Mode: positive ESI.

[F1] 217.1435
69.0699:24[C5H9+] 97.1013:59[C7H13+] 111.1169:41[C8H15+] 121.1013:25[C9H13+ (loss of C2H8O4)] 125.0963:100[C8H13O+ (loss of C3H8O3)] 135.0805:24[C9H11O+ (loss of C2H10O3)] 153.0909:24[C9H13O2+ (loss of C2H8O2)] 155.0704:48[C8H11O3+ (loss of C3H10O)] 173.0811:58[C8H13O4+ (loss of C3H8)] 203.1279:90[C10H19O4+ (loss of CH2)]
Result: C11H21O4+; most likely C11H20O4 as [M+H]+. No structure assigned. Confidence 0.95. Retention time: 23.2 min.

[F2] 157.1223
69.0700:100[C5H9+ (loss of C4H8O2)] 83.0856:35[C6H11+ (loss of C3H6O2)] 93.0700:44[C7H9+ (loss of C2H8O2)] 97.0649:65[C6H9O+ (loss of C3H8O)] 97.1013:56[C7H13+ (loss of C2H4O2)] 111.0805:62[C7H11O+ (loss of C2H6O)] 111.1168:42[C8H15+ (loss of CH2O2)] 121.1013:52[C9H13+ (loss of 2 H2O)] 139.0753:43 139.1118:79[C9H15O+ (loss of H2O)]
Result: Ion formula C9H17O2+; adduct and structure open. Confidence 1.00. Retention time: 23.2 min.

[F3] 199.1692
55.0545:5[C4H7+] 69.0700:73[C5H9+] 71.0492:3 83.0855:6[C6H11+] 111.1169:100[C8H15+ (loss of C4H8O2)] 199.1692:4[C12H23O2+ precursor]
Result: Ion formula C12H23O2+; adduct and structure open. Confidence 1.00. Retention time: 23.3 min.

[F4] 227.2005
69.0700:28[C5H9+] 83.0855:24[C6H11+] 95.0856:28[C7H11+] 97.1014:38[C7H13+] 107.0856:19[C8H11+] 121.1012:38[C9H13+] 135.1168:32 177.1637:100[C13H21+ (loss of CH6O2)] 195.1744:59[C13H23O+ (loss of CH4O)] 227.2007:17[C14H27O2+ precursor]
Result: Ion formula C14H27O2+; adduct and structure open. Likely class: Fatty Acyls. Confidence 1.00. Retention time: 23.5 min.

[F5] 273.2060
81.0700:15[C6H9+] 95.0856:30[C7H11+] 107.0855:15[C8H11+] 109.1013:13[C8H13+] 121.1012:31[C9H13+] 177.1639:66[C13H21+ (loss of C2H8O4)] 187.1480:22[C14H19+ (loss of CH10O4)] 195.1745:43[C13H23O+ (loss of C2H6O3)] 259.1907:19[C14H27O4+ (loss of CH2)] 273.2059:100[C15H29O4+ precursor]
Result: Ion formula C15H29O4+; adduct and structure open. Likely class: Fatty Acyls. Confidence 1.00. Retention time: 23.6 min.

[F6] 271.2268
83.0856:27[C6H11+] 95.0855:40[C7H11+] 97.1012:32[C7H13+] 109.1012:31[C8H13+] 137.1328:23[C10H17+] 181.1586:47[C12H21O+ (loss of C4H10O2)] 203.1795:39[C15H23+ (loss of CH8O3)] 211.2059:60[C14H27O+ (loss of C2H4O2)] 221.1902:54[C15H25O+ (loss of CH6O2)] 239.2005:100[C15H27O2+ (loss of CH4O)]
Result: Ion formula C16H31O3+; adduct and structure open. Confidence 1.00. Retention time: 23.6 min.

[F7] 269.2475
69.0700:28[C5H9+] 83.0855:37[C6H11+] 95.0856:35[C7H11+] 97.1012:35[C7H13+] 109.1013:26[C8H13+] 121.1013:46[C9H13+] 135.1169:42[C10H15+] 149.1326:38 219.2108:100[C16H27+ (loss of CH6O2)] 237.2215:58[C16H29O+ (loss of CH4O)]
Result: Ion formula C17H33O2+; adduct and structure open. Confidence 1.00. Retention time: 23.6 min.
Candidates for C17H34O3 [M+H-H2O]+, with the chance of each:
  7% methyl 7-hydroxyhexadecanoate, CCCCCCCCCC(O)CCCCCC(=O)OC
  7% methyl 10-hydroxyhexadecanoate, CCCCCCC(O)CCCCCCCCC(=O)OC
  6% methyl 8-hydroxyhexadecanoate, CCCCCCCCC(O)CCCCCCC(=O)OC
  5% methyl 6-hydroxyhexadecanoate, CCCCCCCCCCC(O)CCCCC(=O)OC
  3% methyl 9-hydroxyhexadecanoate, CCCCCCCC(O)CCCCCCCC(=O)OC
  72% something else

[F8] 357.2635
81.0700:26[C6H9+] 83.0856:26[C6H11+] 95.0856:38[C7H11+] 109.1013:28[C8H13+] 121.1013:43[C9H13+] 135.1169:43[C10H15+] 247.2423:61[C18H31+] 265.2528:100[C18H33O+ (loss of C2H4O4)] 311.2217:28[C18H31O4+ (loss of C2H6O)] 339.2896:84
Result: C20H37O5+; most likely C20H36O5 as [M+H]+. No structure assigned. Confidence 0.92. Retention time: 23.6 min.

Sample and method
Source given for the study: environmental samples
Study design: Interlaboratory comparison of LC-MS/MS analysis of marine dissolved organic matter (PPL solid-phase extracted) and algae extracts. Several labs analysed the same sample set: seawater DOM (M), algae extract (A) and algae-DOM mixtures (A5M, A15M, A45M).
Material: algae extract 15% in marine DOM
Method: laboratory 24
Extract: PPL solid-phase extraction
Data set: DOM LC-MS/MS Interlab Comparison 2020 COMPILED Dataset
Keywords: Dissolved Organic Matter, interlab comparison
